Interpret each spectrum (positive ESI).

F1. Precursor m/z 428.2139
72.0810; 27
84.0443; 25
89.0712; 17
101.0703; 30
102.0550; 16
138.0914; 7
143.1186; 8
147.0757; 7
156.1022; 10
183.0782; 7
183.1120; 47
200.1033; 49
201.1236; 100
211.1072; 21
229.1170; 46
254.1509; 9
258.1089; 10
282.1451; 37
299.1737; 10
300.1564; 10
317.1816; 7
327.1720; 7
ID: The ion is C18H30N5O7+. (p = 0.94). Eluted at 176 s.
Annotated peaks: m/z 72.0810 C4H10N+; m/z 84.0443 C4H6NO+; m/z 89.0712 C3H9N2O+; m/z 101.0703 C4H9N2O+; m/z 102.0550 C4H8NO2+; m/z 138.0914 C8H12NO+; m/z 143.1186 C7H15N2O+; m/z 147.0757 C5H11N2O3+; m/z 156.1022 C8H14NO2+; m/z 183.1120 C9H15N2O2+; m/z 200.1033 C8H14N3O3+; m/z 201.1236 C9H17N2O3+; m/z 211.1072 C10H15N2O3+; m/z 229.1170 C8H15N5O3+•; m/z 258.1089 C10H16N3O5+; m/z 282.1451 C13H20N3O4+; m/z 300.1564 C15H24O6+•; m/z 317.1816 C13H25N4O5+

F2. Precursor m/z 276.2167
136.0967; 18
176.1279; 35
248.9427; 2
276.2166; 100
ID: Tentative composition C14H30NO4+. (p = 0.89). Eluted at 179 s.
Annotated peaks: m/z 136.0967 C5H14NO3+; m/z 176.1279 C8H18NO3+; m/z 276.2166 C14H30NO4+ precursor

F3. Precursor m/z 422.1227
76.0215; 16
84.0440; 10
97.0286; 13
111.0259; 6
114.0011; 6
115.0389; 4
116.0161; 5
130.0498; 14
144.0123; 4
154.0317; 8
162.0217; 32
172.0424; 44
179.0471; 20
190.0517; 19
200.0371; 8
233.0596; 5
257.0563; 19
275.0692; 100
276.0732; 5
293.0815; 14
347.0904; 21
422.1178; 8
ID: Likely formula C15H23N3O9S ([M+H]+, ion C15H24N3O9S+). Likely class: Carboxylic acids and derivatives. (p = 0.97). Eluted at 182 s.
Annotated peaks: m/z 76.0215 C2H6NS+; m/z 84.0440 C4H6NO+; m/z 97.0286 C5H5O2+; m/z 111.0259 C6H7S+; m/z 114.0011 C4H4NOS+; m/z 115.0389 C5H7O3+; m/z 116.0161 C4H6NOS+; m/z 130.0498 C5H8NO3+; m/z 154.0317 C7H8NOS+; m/z 162.0217 C5H8NO3S+; m/z 172.0424 C7H10NO2S+; m/z 200.0371 C8H10NO3S+; m/z 233.0596 C8H13N2O4S+; m/z 275.0692 C10H15N2O5S+; m/z 347.0904 C13H19N2O7S+ (C2H5NO2 lost); m/z 422.1178 C15H24N3O9S+ precursor

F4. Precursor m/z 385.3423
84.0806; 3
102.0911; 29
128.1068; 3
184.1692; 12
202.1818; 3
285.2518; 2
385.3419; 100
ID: Likely formula C22H44N2O3 ([M+H]+, ion C22H45N2O3+). (p = 0.97). Eluted at 190 s.
Annotated peaks: m/z 84.0806 C5H10N+; m/z 102.0911 C5H12NO+; m/z 128.1068 C7H14NO+; m/z 184.1692 C11H22NO+; m/z 385.3419 C22H45N2O3+ precursor

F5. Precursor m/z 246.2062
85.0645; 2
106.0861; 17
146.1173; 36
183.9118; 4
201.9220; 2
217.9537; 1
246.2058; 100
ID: Likely formula C13H27NO3 ([M+H]+, ion C13H28NO3+). (p = 0.99). Eluted at 195 s.
Annotated peaks: m/z 85.0645 C5H9O+; m/z 106.0861 C4H12NO2+; m/z 146.1173 C7H16NO2+; m/z 246.2058 C13H28NO3+ precursor
Possible structures for C13H27NO3 [M+H]+ (probability): 0.18 CC(C)(O)CON1C(C)(C)CC(O)CC1(C)C; 0.11 CC1(C)CC(O)CC(C)(C)N1CCOCCO (in silico); 0.05 CC1(C)CC(O)CC(C)(C)N1C(C)(O)CCO; 0.66 none of these

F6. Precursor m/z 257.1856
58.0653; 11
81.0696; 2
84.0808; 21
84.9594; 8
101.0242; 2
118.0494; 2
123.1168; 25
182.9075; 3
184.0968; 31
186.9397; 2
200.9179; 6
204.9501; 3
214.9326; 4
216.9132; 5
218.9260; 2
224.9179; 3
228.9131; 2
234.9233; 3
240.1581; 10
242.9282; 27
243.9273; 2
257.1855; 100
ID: Likely formula C13H24N2O3 ([M+H]+, ion C13H25N2O3+). (p = 0.99). Eluted at 202 s.
Annotated peaks: m/z 58.0653 C3H8N+; m/z 81.0696 C6H9+; m/z 84.0808 C5H10N+; m/z 101.0242 C4H5O3+; m/z 118.0494 C4H8NO3+; m/z 123.1168 C9H15+; m/z 184.0968 C9H14NO3+ (C4H11N lost); m/z 257.1855 C13H25N2O3+ precursor
Possible structures for C13H24N2O3 [M+H]+ (probability): 0.49 CC1(C)CC(NC(=O)CCC(=O)O)CC(C)(C)N1; 0.51 none of these

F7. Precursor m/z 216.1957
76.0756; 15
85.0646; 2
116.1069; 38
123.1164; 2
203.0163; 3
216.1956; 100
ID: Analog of 4-Hydroxy-1-(2-hydroxyethyl)-2,2,6,6-tetramethylpiperidine (CC1(C)CC(O)CC(C)(C)N1CCO); mass difference +14.0157, +CH2. So [M+H]+ of C12H25NO2. The formula is firmer than the structure. Eluted at 206 s.
Annotated peaks: m/z 76.0756 C3H10NO+; m/z 85.0646 C5H9O+; m/z 116.1069 C6H14NO+; m/z 123.1164 C9H15+ (C3H11NO2 lost); m/z 216.1956 C12H26NO2+ precursor

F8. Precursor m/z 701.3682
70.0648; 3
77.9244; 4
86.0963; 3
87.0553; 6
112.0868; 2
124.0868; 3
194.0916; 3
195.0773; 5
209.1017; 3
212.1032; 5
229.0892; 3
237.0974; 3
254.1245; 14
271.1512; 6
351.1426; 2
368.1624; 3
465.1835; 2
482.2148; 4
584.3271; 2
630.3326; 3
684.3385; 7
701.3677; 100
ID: Likely formula C27H48N12O10 ([M+H]+, ion C27H49N12O10+). (p = 0.93). Eluted at 209 s.
Annotated peaks: m/z 70.0648 C4H8N+; m/z 86.0963 C5H12N+; m/z 87.0553 C3H7N2O+; m/z 112.0868 C5H10N3+; m/z 124.0868 C6H10N3+; m/z 194.0916 C9H12N3O2+; m/z 209.1017 C8H17O6+; m/z 212.1032 C9H14N3O3+; m/z 254.1245 C10H16N5O3+; m/z 271.1512 C10H19N6O3+; m/z 465.1835 C18H25N8O7+; m/z 701.3677 C27H49N12O10+ precursor

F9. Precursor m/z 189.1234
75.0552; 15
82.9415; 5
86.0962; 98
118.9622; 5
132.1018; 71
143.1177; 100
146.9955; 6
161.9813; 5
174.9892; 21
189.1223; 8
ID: Likely formula C8H16N2O3 ([M+H]+, ion C8H17N2O3+). (p = 0.94). Eluted at 215 s.
Annotated peaks: m/z 75.0552 C2H7N2O+; m/z 86.0962 C5H12N+; m/z 132.1018 C6H14NO2+ (C2H3NO lost); m/z 143.1177 C7H15N2O+ (CH2O2 lost); m/z 189.1223 C8H17N2O3+ precursor
Possible structures for C8H16N2O3 [M+H]+ (probability): 0.15 Gly-Ile, CCC(C)C(NC(=O)CN)C(=O)O; 0.12 Gly-Leu, CC(C)CC(NC(=O)CN)C(=O)O; 0.73 none of these

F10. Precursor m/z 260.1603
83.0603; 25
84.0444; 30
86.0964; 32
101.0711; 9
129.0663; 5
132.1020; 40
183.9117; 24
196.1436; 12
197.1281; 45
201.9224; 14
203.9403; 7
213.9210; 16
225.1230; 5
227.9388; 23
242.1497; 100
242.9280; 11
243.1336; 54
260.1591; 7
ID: Likely formula C11H21N3O4 ([M+H]+, ion C11H22N3O4+). Likely class: Carboxylic acids and derivatives. (p = 0.94). Eluted at 223 s.
Annotated peaks: m/z 83.0603 C4H7N2+; m/z 84.0444 C4H6NO+; m/z 86.0964 C5H12N+; m/z 101.0711 C4H9N2O+; m/z 129.0663 C5H9N2O2+; m/z 132.1020 C6H14NO2+; m/z 196.1436 C10H18N3O+ (CH2O2 + H2O lost); m/z 197.1281 C10H17N2O2+ (CH5NO2 lost); m/z 225.1230 C11H17N2O3+ (H2O + NH3 lost); m/z 242.1497 C11H20N3O3+ (H2O lost); m/z 243.1336 C11H19N2O4+ (NH3 lost); m/z 260.1591 C11H22N3O4+ precursor
Possible structures for C11H21N3O4 [M+H]+ (probability): 0.10 Gln-Ile, CCC(C)C(NC(=O)C(N)CCC(N)=O)C(=O)O; 0.06 Gln-Leu, CC(C)CC(NC(=O)C(N)CCC(N)=O)C(=O)O; 0.84 none of these

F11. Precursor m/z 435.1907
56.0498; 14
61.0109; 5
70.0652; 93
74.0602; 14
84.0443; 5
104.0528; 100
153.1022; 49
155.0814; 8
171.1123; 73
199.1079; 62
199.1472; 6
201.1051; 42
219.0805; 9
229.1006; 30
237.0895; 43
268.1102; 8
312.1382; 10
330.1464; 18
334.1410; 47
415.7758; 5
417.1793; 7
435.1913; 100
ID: Likely formula C17H30N4O7S ([M+H]+, ion C17H31N4O7S+). Likely class: Polypeptides. (p = 1.00). Eluted at 226 s.
Annotated peaks: m/z 56.0498 C3H6N+; m/z 61.0109 C2H5S+; m/z 70.0652 C4H8N+; m/z 74.0602 C3H8NO+; m/z 84.0443 C4H6NO+; m/z 104.0528 C4H10NS+; m/z 153.1022 C8H13N2O+; m/z 155.0814 C7H11N2O2+; m/z 171.1123 C8H15N2O2+; m/z 199.1079 C9H15N2O3+; m/z 199.1472 C15H19+; m/z 201.1051 C9H17N2OS+; m/z 229.1006 C10H17N2O2S+; m/z 268.1102 C12H18N3O2S+; m/z 312.1382 C14H22N3O3S+; m/z 417.1793 C17H29N4O6S+ (H2O lost); m/z 435.1913 C17H31N4O7S+ precursor
Possible structures for C17H30N4O7S [M+H]+ (probability): 0.22 CSCCC(NC(=O)C1CCCN1C(=O)C(N)C(C)O)C(=O)NC(CO)C(=O)O (in silico); 0.78 none of these

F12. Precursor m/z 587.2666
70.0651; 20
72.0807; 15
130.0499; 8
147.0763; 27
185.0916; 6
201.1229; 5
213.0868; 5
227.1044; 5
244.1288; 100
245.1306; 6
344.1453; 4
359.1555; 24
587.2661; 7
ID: Likely formula C24H38N6O11 ([M+H]+, ion C24H39N6O11+). Likely class: Polypeptides. (p = 0.99). Eluted at 229 s.
Annotated peaks: m/z 70.0651 C4H8N+; m/z 72.0807 C4H10N+; m/z 130.0499 C5H8NO3+; m/z 147.0763 C5H11N2O3+; m/z 185.0916 C8H13N2O3+; m/z 201.1229 C9H17N2O3+; m/z 213.0868 C9H13N2O4+; m/z 227.1044 C11H11N6+; m/z 244.1288 C10H18N3O4+; m/z 344.1453 C14H22N3O7+; m/z 587.2661 C24H39N6O11+ precursor
Possible structures for C24H38N6O11 [M+H]+ (probability): 0.13 CC(C)C(N)C(=O)NC(CCC(=O)O)C(=O)NC(CC(=O)O)C(=O)N1CCCC1C(=O)NC(CCC(N)=O)C(=O)O (in silico); 0.87 none of these

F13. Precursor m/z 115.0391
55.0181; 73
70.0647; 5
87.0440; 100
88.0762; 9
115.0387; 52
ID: The ion is C5H7O3+. (p = 1.00). Eluted at 232 s.
Annotated peaks: m/z 55.0181 C3H3O+ (C2H4O2 lost); m/z 87.0440 C4H7O2+ (CO lost); m/z 115.0387 C5H7O3+ precursor
Possible structures for C5H8O4 [M+H-H2O]+ (probability): 0.18 Glutaric acid, O=C(O)CCCC(=O)O; 0.05 4-Methoxy-4-oxobutanoic acid, COC(=O)CCC(=O)O; 0.77 none of these

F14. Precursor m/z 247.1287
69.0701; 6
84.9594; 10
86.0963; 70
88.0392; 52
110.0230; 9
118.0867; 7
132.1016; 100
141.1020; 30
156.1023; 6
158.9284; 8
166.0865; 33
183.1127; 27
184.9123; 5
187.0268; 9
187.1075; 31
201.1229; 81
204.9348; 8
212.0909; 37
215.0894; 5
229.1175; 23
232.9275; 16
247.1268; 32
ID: Level 3: C10H18N2O5 | [M+H]+ | aspartylleucine or isomer | CC(C)CC(NC(=O)C(N)CC(=O)O)C(=O)O. Class: Organic acids and derivatives / Carboxylic acids and derivatives. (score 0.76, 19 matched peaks). Eluted at 237 s.
Annotated peaks: m/z 69.0701 C5H9+; m/z 86.0963 C5H12N+; m/z 88.0392 C3H6NO2+; m/z 110.0230 C5H4NO2+; m/z 132.1016 C6H14NO2+; m/z 141.1020 C7H13N2O+; m/z 156.1023 C8H14NO2+ (C2H5NO3 lost); m/z 166.0865 C9H12NO2+ (CH7NO3 lost); m/z 183.1127 C9H15N2O2+ (CH2O2 + H2O lost); m/z 187.1075 C8H15N2O3+ (C2H4O2 lost); m/z 201.1229 C9H17N2O3+ (CH2O2 lost); m/z 212.0909 C10H14NO4+ (H2O + NH3 lost); m/z 229.1175 C10H17N2O4+ (H2O lost); m/z 247.1268 C10H19N2O5+ precursor

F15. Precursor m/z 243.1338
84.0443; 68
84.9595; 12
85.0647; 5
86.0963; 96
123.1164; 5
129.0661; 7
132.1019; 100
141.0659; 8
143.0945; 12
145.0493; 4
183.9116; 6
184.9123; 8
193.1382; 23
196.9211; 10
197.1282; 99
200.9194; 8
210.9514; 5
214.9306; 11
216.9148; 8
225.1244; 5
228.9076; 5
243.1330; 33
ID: The ion is C11H19N2O4+. (p = 1.00). Eluted at 240 s.
Annotated peaks: m/z 84.0443 C4H6NO+; m/z 85.0647 C5H9O+; m/z 86.0963 C5H12N+; m/z 123.1164 C9H15+; m/z 129.0661 C5H9N2O2+; m/z 132.1019 C6H14NO2+; m/z 141.0659 C6H9N2O2+; m/z 145.0493 C6H9O4+ (C5H10N2 lost); m/z 197.1282 C10H17N2O2+ (CH2O2 lost); m/z 243.1330 C11H19N2O4+ precursor
Possible structures (probability): 0.22 Pyroglutamylleucine, CC(C)CC(NC(=O)C1CCC(=O)N1)C(=O)O as [M+H]+; 0.11 CC(C)CC1NC(=O)C(CCC(=O)O)NC1=O as [M+H]+; 0.06 Glu-Leu, CC(C)CC(NC(=O)C(N)CCC(=O)O)C(=O)O as [M+H-H2O]+; 0.04 PyroglutamylIsoleucine, CCC(C)C(NC(=O)C1CCC(=O)N1)C(=O)O as [M+H]+; 0.57 none of these

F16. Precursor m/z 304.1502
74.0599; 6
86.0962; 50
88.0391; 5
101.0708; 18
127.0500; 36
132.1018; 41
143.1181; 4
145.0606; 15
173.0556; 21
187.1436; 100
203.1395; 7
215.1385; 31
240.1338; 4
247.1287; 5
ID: Likely formula C12H21N3O6 ([M+H]+, ion C12H22N3O6+). (p = 1.00). Eluted at 243 s.
Annotated peaks: m/z 74.0599 C3H8NO+; m/z 86.0962 C5H12N+; m/z 88.0391 C3H6NO2+; m/z 101.0708 C4H9N2O+; m/z 127.0500 C5H7N2O2+; m/z 132.1018 C6H14NO2+; m/z 143.1181 C7H15N2O+; m/z 145.0606 C5H9N2O3+; m/z 173.0556 C6H9N2O4+; m/z 187.1436 C9H19N2O2+; m/z 203.1395 C9H19N2O3+; m/z 215.1385 C10H19N2O3+ (C2H3NO3 lost); m/z 240.1338 C11H18N3O3+ (CH2O2 + H2O lost); m/z 247.1287 C10H19N2O5+ (C2H3NO lost)
Possible structures for C12H21N3O6 [M+H]+ (probability): 0.07 Gly-Asp-Leu, CC(C)CC(NC(=O)C(CC(=O)O)NC(=O)CN)C(=O)O; 0.05 Gly-Asp-Ile, CCC(C)C(NC(=O)C(CC(=O)O)NC(=O)CN)C(=O)O; 0.88 none of these

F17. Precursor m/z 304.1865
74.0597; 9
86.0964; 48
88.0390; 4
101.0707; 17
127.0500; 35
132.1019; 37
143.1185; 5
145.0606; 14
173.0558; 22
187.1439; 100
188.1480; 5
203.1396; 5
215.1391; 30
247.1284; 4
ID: Likely formula C13H25N3O5 ([M+H]+, ion C13H26N3O5+). Likely class: Polypeptides. (p = 1.00). Eluted at 243 s.
Annotated peaks: m/z 74.0597 C3H8NO+; m/z 86.0964 C5H12N+; m/z 88.0390 C3H6NO2+; m/z 101.0707 C4H9N2O+; m/z 127.0500 C5H7N2O2+; m/z 132.1019 C6H14NO2+; m/z 143.1185 C7H15N2O+; m/z 145.0606 C5H9N2O3+; m/z 173.0558 C6H9N2O4+; m/z 187.1439 C9H19N2O2+; m/z 203.1396 C9H19N2O3+; m/z 215.1391 C10H19N2O3+ (C3H7NO2 lost); m/z 247.1284 C10H19N2O5+ (C3H7N lost)

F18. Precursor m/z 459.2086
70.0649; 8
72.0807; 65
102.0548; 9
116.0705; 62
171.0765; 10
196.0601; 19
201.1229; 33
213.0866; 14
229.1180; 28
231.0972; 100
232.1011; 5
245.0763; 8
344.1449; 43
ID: Likely formula C19H30N4O9 ([M+H]+, ion C19H31N4O9+). (p = 1.00). Eluted at 244 s.
Annotated peaks: m/z 70.0649 C4H8N+; m/z 72.0807 C4H10N+; m/z 102.0548 C4H8NO2+; m/z 116.0705 C5H10NO2+; m/z 171.0765 C7H11N2O3+; m/z 196.0601 C9H10NO4+; m/z 201.1229 C9H17N2O3+; m/z 213.0866 C9H13N2O4+; m/z 229.1180 C10H17N2O4+; m/z 231.0972 C9H15N2O5+; m/z 245.0763 C9H13N2O6+; m/z 344.1449 C14H22N3O7+
Possible structures for C19H30N4O9 [M+H]+ (probability): 0.22 CC(C)C(N)C(=O)NC(CCC(=O)O)C(=O)NC(CC(=O)O)C(=O)N1CCCC1C(=O)O (in silico); 0.78 none of these

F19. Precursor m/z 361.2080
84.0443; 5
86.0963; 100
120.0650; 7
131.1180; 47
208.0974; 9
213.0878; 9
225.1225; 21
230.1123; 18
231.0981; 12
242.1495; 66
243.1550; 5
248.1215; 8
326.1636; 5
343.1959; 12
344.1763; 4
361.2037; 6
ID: Likely formula C15H28N4O6 ([M+H]+, ion C15H29N4O6+). (p = 0.99). Eluted at 248 s.
Annotated peaks: m/z 84.0443 C4H6NO+; m/z 86.0963 C5H12N+; m/z 120.0650 C4H10NO3+; m/z 131.1180 C6H15N2O+; m/z 213.0878 C9H13N2O4+; m/z 225.1225 C11H17N2O3+; m/z 231.0981 C9H15N2O5+; m/z 242.1495 C11H20N3O3+; m/z 361.2037 C15H29N4O6+ precursor
Possible structures for C15H28N4O6 [M+H]+ (probability): 0.24 Ile-Gln-Thr, CCC(C)C(N)C(=O)NC(CCC(N)=O)C(=O)NC(C(=O)O)C(C)O; 0.07 Leu-Gln-Thr, CC(C)CC(N)C(=O)NC(CCC(N)=O)C(=O)NC(C(=O)O)C(C)O; 0.69 none of these

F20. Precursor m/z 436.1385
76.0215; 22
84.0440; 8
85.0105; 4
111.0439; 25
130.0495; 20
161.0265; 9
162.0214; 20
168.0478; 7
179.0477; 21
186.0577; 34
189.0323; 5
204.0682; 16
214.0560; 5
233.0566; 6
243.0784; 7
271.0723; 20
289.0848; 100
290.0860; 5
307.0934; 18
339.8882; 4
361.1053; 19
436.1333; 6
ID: Likely formula C16H25N3O9S ([M+H]+, ion C16H26N3O9S+). Likely class: Carboxylic acids and derivatives. (p = 0.97). Eluted at 251 s.
Annotated peaks: m/z 76.0215 C2H6NS+; m/z 84.0440 C4H6NO+; m/z 85.0105 C4H5S+; m/z 111.0439 C6H7O2+; m/z 130.0495 C5H8NO3+; m/z 161.0265 C6H9O3S+; m/z 162.0214 C5H8NO3S+; m/z 168.0478 C8H10NOS+; m/z 179.0477 C5H11N2O3S+; m/z 186.0577 C8H12NO2S+; m/z 204.0682 C8H14NO3S+; m/z 214.0560 C5H12NO8+; m/z 289.0848 C11H17N2O5S+; m/z 361.1053 C14H21N2O7S+ (C2H5NO2 lost); m/z 436.1333 C16H26N3O9S+ precursor

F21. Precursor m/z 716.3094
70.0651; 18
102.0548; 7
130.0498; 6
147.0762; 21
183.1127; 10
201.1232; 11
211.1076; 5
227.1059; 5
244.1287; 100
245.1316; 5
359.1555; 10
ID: The ion is C29H46N7O14+. Likely class: Polypeptides. (p = 0.99). Eluted at 252 s.
Annotated peaks: m/z 70.0651 C4H8N+; m/z 102.0548 C4H8NO2+; m/z 130.0498 C5H8NO3+; m/z 147.0762 C5H11N2O3+; m/z 183.1127 C9H15N2O2+; m/z 201.1232 C9H17N2O3+; m/z 211.1076 C10H15N2O3+; m/z 227.1059 C15H15O2+; m/z 244.1287 C10H18N3O4+

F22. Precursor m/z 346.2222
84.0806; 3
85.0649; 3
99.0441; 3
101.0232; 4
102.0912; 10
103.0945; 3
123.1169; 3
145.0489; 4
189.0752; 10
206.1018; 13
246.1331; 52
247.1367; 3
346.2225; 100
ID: Likely formula C17H31NO6 ([M+H]+, ion C17H32NO6+). (p = 0.98). Eluted at 252 s.
Annotated peaks: m/z 84.0806 C5H10N+; m/z 85.0649 C5H9O+; m/z 99.0441 C5H7O2+; m/z 101.0232 C4H5O3+; m/z 102.0912 C5H12NO+; m/z 123.1169 C9H15+; m/z 145.0489 C6H9O4+; m/z 189.0752 C8H13O5+; m/z 206.1018 C8H16NO5+; m/z 246.1331 C11H20NO5+; m/z 346.2225 C17H32NO6+ precursor
Possible structures for C17H31NO6 [M+H]+ (probability): 0.16 CC1(C)CC(O)CC(C)(C)N1CCOC(=O)CCC(=O)OCCO (in silico); 0.05 COC(=O)CC(OCCN1C(C)(C)CC(O)CC1(C)C)C(=O)OC; 0.79 none of these

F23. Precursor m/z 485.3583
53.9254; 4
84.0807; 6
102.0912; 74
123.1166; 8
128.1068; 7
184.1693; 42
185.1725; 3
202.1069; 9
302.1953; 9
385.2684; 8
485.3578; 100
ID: Likely formula C26H48N2O6 ([M+H]+, ion C26H49N2O6+). Likely class: Piperidines. (p = 0.97). Eluted at 252 s.
Annotated peaks: m/z 84.0807 C5H10N+; m/z 102.0912 C5H12NO+; m/z 123.1166 C9H15+; m/z 128.1068 C7H14NO+; m/z 184.1693 C11H22NO+; m/z 202.1069 C9H16NO4+; m/z 302.1953 C15H28NO5+; m/z 385.2684 C20H37N2O5+; m/z 485.3578 C26H49N2O6+ precursor
Possible structures for C26H48N2O6 [M+H]+ (probability): 0.49 CC1(C)CC(OC(=O)CCC(=O)OC2CC(C)(C)N(CCO)C(C)(C)C2)CC(C)(C)N1CCO; 0.05 CCON1C(C)(C)CC(OC(=O)CCC(=O)OC2CC(C)(C)N(OCC)C(C)(C)C2)CC1(C)C; 0.46 none of these

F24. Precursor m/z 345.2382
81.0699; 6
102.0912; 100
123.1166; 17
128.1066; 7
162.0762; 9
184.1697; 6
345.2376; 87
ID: Likely formula C17H32N2O5 ([M+H]+, ion C17H33N2O5+). (p = 0.78). Eluted at 254 s.
Annotated peaks: m/z 81.0699 C6H9+; m/z 102.0912 C5H12NO+; m/z 123.1166 C9H15+; m/z 128.1066 C7H14NO+; m/z 162.0762 C6H12NO4+; m/z 184.1697 C11H22NO+; m/z 345.2376 C17H33N2O5+ precursor
Possible structures for C17H32N2O5 [M+H]+ (probability): 0.15 CC1(C)CC(OC(=O)CCC(=O)OCCN)CC(C)(C)N1CCO (in silico); 0.85 none of these

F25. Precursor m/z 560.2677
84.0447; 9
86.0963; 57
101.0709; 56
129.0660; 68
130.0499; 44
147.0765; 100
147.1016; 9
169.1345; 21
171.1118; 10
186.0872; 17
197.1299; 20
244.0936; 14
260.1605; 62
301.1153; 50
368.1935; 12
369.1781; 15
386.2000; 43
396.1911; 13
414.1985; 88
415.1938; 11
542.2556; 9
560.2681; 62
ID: Likely formula C22H37N7O10 ([M+H]+, ion C22H38N7O10+). (p = 0.97). Eluted at 256 s.
Annotated peaks: m/z 84.0447 C4H6NO+; m/z 86.0963 C5H12N+; m/z 101.0709 C4H9N2O+; m/z 129.0660 C5H9N2O2+; m/z 130.0499 C5H8NO3+; m/z 147.0765 C5H11N2O3+; m/z 147.1016 C7H15O3+; m/z 171.1118 C8H15N2O2+; m/z 186.0872 C7H12N3O3+; m/z 244.0936 C10H10N7O+; m/z 260.1605 C11H22N3O4+; m/z 301.1153 C13H19NO7+•; m/z 386.2000 C11H28N7O8+; m/z 396.1911 C20H24N6O3+•; m/z 414.1985 C17H28N5O7+; m/z 415.1938 C16H27N6O7+; m/z 542.2556 C22H36N7O9+ (H2O lost); m/z 560.2681 C22H38N7O10+ precursor

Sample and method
Organism: Mus musculus
Mass spectrometer: Q Exactive HF
Study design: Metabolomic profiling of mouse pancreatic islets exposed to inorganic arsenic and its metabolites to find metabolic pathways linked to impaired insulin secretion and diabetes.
Sample: material: pancreatic islets
Project: Metabolomics Workbench ST001314 - GNPS Metabolomic Profiles of Pancreatic b-Cells and Islets Exposed to Arsenic, Islets (part-II)
Repository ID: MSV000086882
